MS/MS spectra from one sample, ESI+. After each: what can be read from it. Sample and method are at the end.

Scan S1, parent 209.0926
strong, above 50% of base peak: m/z 81.034 [C5H5O+ (C5H8N2O2 lost)], 122.060 [C7H8NO+ (C3H5NO2 lost)], 163.087 [C9H11N2O+ (CH2O2 lost)], 164.071 [C9H10NO2+ (CH3NO lost)], 168.066 [C8H10NO3+ (C2H3N lost)], 191.082 [C10H11N2O2+ (H2O lost)], 192.067 [C10H10NO3+ (NH3 lost)], 192.103, 209.093 [C10H13N2O3+ (precursor)]
medium, 15-50%: m/z 94.066 [C6H8N+ (C4H5NO3 lost)], 95.050 [C6H7O+ (C4H6N2O2 lost)], 96.045 [C5H6NO+ (C5H7NO2 lost)], 108.045 [C6H6NO+ (C4H7NO2 lost)], 111.045 [C6H7O2+ (C4H6N2O lost)], 124.076 [C7H10NO+ (C3H3NO2 lost)], 126.055 [C6H8NO2+ (C4H5NO lost)], 136.076 [C8H10NO+ (C2H3NO2 lost)], 150.055 [C8H8NO2+ (C2H5NO lost)], 164.107, 191.118
weak, below 15%: m/z 69.034 [C4H5O+ (C6H8N2O2 lost)], 71.050 [C4H7O+ (C6H6N2O2 lost)], 80.050 [C5H6N+ (C5H7NO3 lost)], 84.045 [C4H6NO+ (C6H7NO2 lost)], 97.029 [C5H5O2+ (C5H8N2O lost)], 98.060 [C5H8NO+ (C5H5NO2 lost)], 118.066 [C8H8N+ (C2H5NO3 lost)], 121.102 [C9H13+ (CN2O3 lost)], 135.092 [C8H11N2+ (C2H2O3 lost)], 146.061 [C9H8NO+ (CH5NO2 lost)], 146.097, 149.071 [C8H9N2O+ (C2H4O2 lost)], 167.082 [C8H11N2O2+ (C2H2O lost)], 182.082 [C9H12NO3+ (HCN lost)], 191.143, 192.082
Best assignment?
Composition C10H13N2O3+; not identified further. Retention 12 s.

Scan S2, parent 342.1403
strong, above 50% of base peak: m/z 85.029 [C4H5O2+], 127.040 [C6H7O3+], 145.050 [C6H9O4+ (C6H15NO6 lost)]
medium, 15-50%: m/z 69.034 [C4H5O+], 97.029 [C5H5O2+]
weak, below 15%: m/z 55.019 [C3H3O+], 99.045 [C5H7O2+], 128.043, 163.061 [C6H11O5+ (C6H13NO5 lost)], 289.093 [C12H17O8+ (2 H2O + NH3 lost)], 342.140 [C12H24NO10+ (precursor)]
Best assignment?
C12H24NO10+; most likely C12H20O10 as [M+NH4]+. No structure assigned. Retention 21 s.
Candidates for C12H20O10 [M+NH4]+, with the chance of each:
  bis-fructose 2',1:2,1'-dianhydride, OCC1OC2(COC3(CO2)OC(CO)C(O)C3O)C(O)C1O (0.11)
  OCC1OC(O)C(O)C(O)C1OC1OC2COC(C2O)C1O (0.10)
  OCC1OC2OCC3(OCC(O)C(O)C3O)OC2C(O)C1O (0.10)
  OCC1OC2OC3C(OC(CO)C(O)C3O)OC2C(O)C1O (0.10)
  OCC1OC2OCC3(OC(CO)C(O)C3O)OC2C(O)C1O (0.09)
  none of these (0.50)

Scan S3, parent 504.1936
strong, above 50% of base peak: m/z 85.029 [C4H5O2+], 127.040 [C6H7O3+], 145.050 [C6H9O4+]
medium, 15-50%: m/z 69.034 [C4H5O+], 97.029 [C5H5O2+], 325.114 [C12H21O10+ (C6H13NO5 lost)]
weak, below 15%: m/z 55.019 [C3H3O+], 57.034 [C3H5O+], 73.029 [C3H5O2+], 99.045 [C5H7O2+], 101.024 [C4H5O3+], 115.039 [C5H7O3+], 128.043, 163.061 [C6H11O5+], 271.082 [C12H15O7+], 289.093, 326.117
Which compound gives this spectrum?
C18H34NO15+; most likely C18H30O15 as [M+NH4]+. No structure assigned. Likely class: Organooxygen compounds. Retention 22 s.

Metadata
Sample origin: Cyrtopodium glutiniferum
Acquired on: Q Exactive Plus
Preparation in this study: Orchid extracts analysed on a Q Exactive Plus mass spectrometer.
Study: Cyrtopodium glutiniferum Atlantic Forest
